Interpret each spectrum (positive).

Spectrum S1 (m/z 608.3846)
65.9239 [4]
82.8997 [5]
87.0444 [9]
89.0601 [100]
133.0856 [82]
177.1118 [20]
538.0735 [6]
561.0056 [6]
Best structure, with high confidence: HO-PEG13-OH, OCCOCCOCCOCCOCCOCCOCCOCCOCCOCCOCCOCCOCCO (C26H54O14, [M+NH4]+). Eluted at 257 s.
Chance of each structure for C26H54O14 [M+NH4]+: HO-PEG13-OH, OCCOCCOCCOCCOCCOCCOCCOCCOCCOCCOCCOCCOCCO 0.96; none of these 0.04
Peak formulas, by exact mass: 87.0444 = C4H7O2+; 89.0601 = C4H9O2+; 133.0856 = C6H13O3+; 177.1118 = C8H17O4+

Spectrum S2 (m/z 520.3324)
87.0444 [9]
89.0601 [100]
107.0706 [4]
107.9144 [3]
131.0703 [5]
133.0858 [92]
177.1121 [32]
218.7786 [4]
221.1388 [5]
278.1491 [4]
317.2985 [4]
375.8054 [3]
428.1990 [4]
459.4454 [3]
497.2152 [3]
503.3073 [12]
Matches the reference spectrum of undecaethylene glycol. Formula C22H46O12, ion [M+NH4]+, structure OCCOCCOCCOCCOCCOCCOCCOCCOCCOCCOCCO. Eluted at 246 s.
Peak formulas, by exact mass: 87.0444 = C4H7O2+; 89.0601 = C4H9O2+; 131.0703 = C6H11O3+; 133.0858 = C6H13O3+; 177.1121 = C8H17O4+; 221.1388 = C10H21O5+; 503.3073 = C22H47O12+

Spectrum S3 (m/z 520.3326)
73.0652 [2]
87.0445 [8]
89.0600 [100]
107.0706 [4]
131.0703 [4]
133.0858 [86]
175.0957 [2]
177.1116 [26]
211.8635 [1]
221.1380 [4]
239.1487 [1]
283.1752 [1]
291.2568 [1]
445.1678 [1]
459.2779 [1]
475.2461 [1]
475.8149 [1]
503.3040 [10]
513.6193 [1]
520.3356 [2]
[M+NH4]+ of undecaethylene glycol (C22H46O12); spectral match. OCCOCCOCCOCCOCCOCCOCCOCCOCCOCCOCCO. Eluted at 247 s.
Peak formulas, by exact mass: 73.0652 = C4H9O+; 87.0445 = C4H7O2+; 89.0600 = C4H9O2+; 131.0703 = C6H11O3+; 133.0858 = C6H13O3+; 175.0957 = C8H15O4+; 177.1116 = C8H17O4+; 221.1380 = C10H21O5+; 503.3040 = C22H47O12+; 520.3356 = C22H50NO12+ (precursor)

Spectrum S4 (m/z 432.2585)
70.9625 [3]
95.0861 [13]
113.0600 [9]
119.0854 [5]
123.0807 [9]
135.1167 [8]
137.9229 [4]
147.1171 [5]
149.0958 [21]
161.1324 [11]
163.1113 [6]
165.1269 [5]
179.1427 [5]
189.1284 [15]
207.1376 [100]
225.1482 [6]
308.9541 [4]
Likely formula C21H34O8 ([M+NH4]+, ion C21H38NO8+). Eluted at 237 s.
Peak formulas, by exact mass: 95.0861 = C7H11+; 113.0600 = C6H9O2+; 119.0854 = C9H11+; 123.0807 = C8H11O+; 135.1167 = C10H15+; 147.1171 = C11H15+; 149.0958 = C10H13O+; 161.1324 = C12H17+; 163.1113 = C11H15O+; 165.1269 = C11H17O+; 179.1427 = C12H19O+; 189.1284 = C13H17O+; 207.1376 = C13H19O2+; 225.1482 = C13H21O3+

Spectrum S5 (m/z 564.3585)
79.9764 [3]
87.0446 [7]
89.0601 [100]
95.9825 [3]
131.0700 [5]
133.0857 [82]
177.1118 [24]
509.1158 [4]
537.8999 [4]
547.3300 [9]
Tentative: dodecaethylene glycol (C24H50O13, [M+NH4]+), O(CCOCCOCCOCCO)CCOCCOCCOCCOCCOCCOCCOCCO, or a close isomer. Eluted at 254 s.
Peak formulas, by exact mass: 87.0446 = C4H7O2+; 89.0601 = C4H9O2+; 131.0700 = C6H11O3+; 133.0857 = C6H13O3+; 177.1118 = C8H17O4+

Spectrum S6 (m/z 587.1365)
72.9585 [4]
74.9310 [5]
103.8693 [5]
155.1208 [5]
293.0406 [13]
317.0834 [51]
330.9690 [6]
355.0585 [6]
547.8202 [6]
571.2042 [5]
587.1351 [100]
Composition C26H28NaO14+; not identified further. Eluted at 254 s.
Chance of each structure for C26H28O14 [M+Na]+: O=c1c(OC2OC(CO)C(O)C(O)C2OC2OCC(O)C(O)C2O)c(-c2ccccc2)oc2cc(O)cc(O)c12 0.09; 7-O-[beta-arabinopyranosyl-(1->6)-glucosyl]apigenin, O=c1cc(-c2ccc(O)cc2)oc2cc(OC3OC(COC4OCC(O)C(O)C4O)C(O)C(O)C3O)cc(O)c12 0.07; O=c1c(OC2OC(CO)C(OC3OC(CO)C(O)C3O)C(O)C2O)c(-c2ccccc2)oc2cc(O)cc(O)c12 0.07; Morindin, Cc1ccc2c(c1O)C(=O)c1ccc(OC3OC(COC4OCC(O)C(O)C4O)C(O)C(O)C3O)c(O)c1C2=O 0.05; O=c1c(-c2ccc(O)cc2)coc2cc(OC3OC(COC4OCC(O)C(O)C4O)C(O)C(O)C3O)cc(O)c12 0.04; none of these 0.68
Peak formulas, by exact mass: 317.0834 = C11H18NaO9+; 587.1351 = C26H28NaO14+ (precursor)

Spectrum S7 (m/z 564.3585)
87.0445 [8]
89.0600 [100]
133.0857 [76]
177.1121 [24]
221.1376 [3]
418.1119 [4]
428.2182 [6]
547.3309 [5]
Tentative: dodecaethylene glycol (C24H50O13, [M+NH4]+), OCCOCCOCCOCCOCCOCCOCCOCCOCCOCCOCCOCCO, or a close isomer. Eluted at 252 s.
Peak formulas, by exact mass: 87.0445 = C4H7O2+; 89.0600 = C4H9O2+; 133.0857 = C6H13O3+; 177.1121 = C8H17O4+; 221.1376 = C10H21O5+; 547.3309 = C24H51O13+

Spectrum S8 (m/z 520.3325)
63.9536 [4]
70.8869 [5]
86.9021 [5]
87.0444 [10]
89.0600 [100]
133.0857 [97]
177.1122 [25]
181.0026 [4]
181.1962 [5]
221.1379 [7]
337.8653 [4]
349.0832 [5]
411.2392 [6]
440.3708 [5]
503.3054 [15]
Level 3: C22H46O12 | [M+NH4]+ | undecaethylene glycol or isomer | OCCOCCOCCOCCOCCOCCOCCOCCOCCOCCOCCO. Eluted at 248 s.
Peak formulas, by exact mass: 87.0444 = C4H7O2+; 89.0600 = C4H9O2+; 133.0857 = C6H13O3+; 177.1122 = C8H17O4+; 221.1379 = C10H21O5+; 503.3054 = C22H47O12+

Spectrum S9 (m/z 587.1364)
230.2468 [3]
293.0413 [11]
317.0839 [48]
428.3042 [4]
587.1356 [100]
Composition C26H28NaO14+; not identified further. Eluted at 253 s.
Chance of each structure for C26H28O14 [M+Na]+: Morindin, Cc1ccc2c(c1O)C(=O)c1ccc(OC3OC(COC4OCC(O)C(O)C4O)C(O)C(O)C3O)c(O)c1C2=O 0.24; O=c1c(OC2OC(CO)C(OC3OC(CO)C(O)C3O)C(O)C2O)c(-c2ccccc2)oc2cc(O)cc(O)c12 0.11; 7-O-[beta-arabinopyranosyl-(1->6)-glucosyl]apigenin, O=c1cc(-c2ccc(O)cc2)oc2cc(OC3OC(COC4OCC(O)C(O)C4O)C(O)C(O)C3O)cc(O)c12 0.10; Ambocin, O=c1c(-c2ccc(O)cc2)coc2cc(OC3OC(COC4OCC(O)(CO)C4O)C(O)C(O)C3O)cc(O)c12 0.09; O=c1c(O)c(-c2ccccc2)oc2cc(OC3OC(CO)C(O)C(O)C3OC3OCC(O)C(O)C3O)cc(O)c12 (in silico) 0.03; none of these 0.43
Peak formulas, by exact mass: 293.0413 = C15H10NaO5+; 317.0839 = C11H18NaO9+; 587.1356 = C26H28NaO14+ (precursor)

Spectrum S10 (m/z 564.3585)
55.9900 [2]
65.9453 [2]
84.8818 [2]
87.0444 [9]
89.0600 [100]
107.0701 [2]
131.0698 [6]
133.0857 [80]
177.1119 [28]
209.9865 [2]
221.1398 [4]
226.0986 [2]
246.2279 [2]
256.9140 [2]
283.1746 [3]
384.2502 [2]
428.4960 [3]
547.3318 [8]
C24H50O13, [M+NH4]+: dodecaethylene glycol or an isomer (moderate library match). OCCOCCOCCOCCOCCOCCOCCOCCOCCOCCOCCOCCO. Eluted at 252 s.
Peak formulas, by exact mass: 87.0444 = C4H7O2+; 89.0600 = C4H9O2+; 131.0698 = C6H11O3+; 133.0857 = C6H13O3+; 177.1119 = C8H17O4+; 547.3318 = C24H51O13+

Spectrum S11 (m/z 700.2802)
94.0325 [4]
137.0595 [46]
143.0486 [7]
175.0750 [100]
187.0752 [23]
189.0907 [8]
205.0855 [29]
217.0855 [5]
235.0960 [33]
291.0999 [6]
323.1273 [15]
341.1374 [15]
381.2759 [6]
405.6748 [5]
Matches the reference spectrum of Pinoresinol diglucoside. Formula C32H42O16, ion [M+NH4]+, structure COc1cc(C2OCC3C(c4ccc(OC5OC(CO)C(O)C(O)C5O)c(OC)c4)OCC23)ccc1OC1OC(CO)C(O)C(O)C1O. Regioisomers cannot be ruled out by MS2. Eluted at 232 s.
Peak formulas, by exact mass: 137.0595 = C8H9O2+; 143.0486 = C10H7O+; 175.0750 = C11H11O2+; 187.0752 = C12H11O2+; 189.0907 = C12H13O2+; 205.0855 = C12H13O3+; 217.0855 = C13H13O3+; 235.0960 = C13H15O4+; 323.1273 = C20H19O4+; 341.1374 = C20H21O5+

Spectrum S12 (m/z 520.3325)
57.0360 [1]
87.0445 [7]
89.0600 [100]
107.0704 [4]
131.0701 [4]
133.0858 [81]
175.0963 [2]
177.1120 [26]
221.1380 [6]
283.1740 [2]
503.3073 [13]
Putatively undecaethylene glycol (C22H46O12, [M+NH4]+): OCCOCCOCCOCCOCCOCCOCCOCCOCCOCCOCCO. Eluted at 247 s.
Peak formulas, by exact mass: 87.0445 = C4H7O2+; 89.0600 = C4H9O2+; 131.0701 = C6H11O3+; 133.0858 = C6H13O3+; 175.0963 = C8H15O4+; 177.1120 = C8H17O4+; 221.1380 = C10H21O5+; 503.3073 = C22H47O12+

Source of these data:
Source: Phormium tenax
MS platform: Orbitrap Fusion
Sample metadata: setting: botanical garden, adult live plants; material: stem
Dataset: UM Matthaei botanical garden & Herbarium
Keywords: Plant peptides
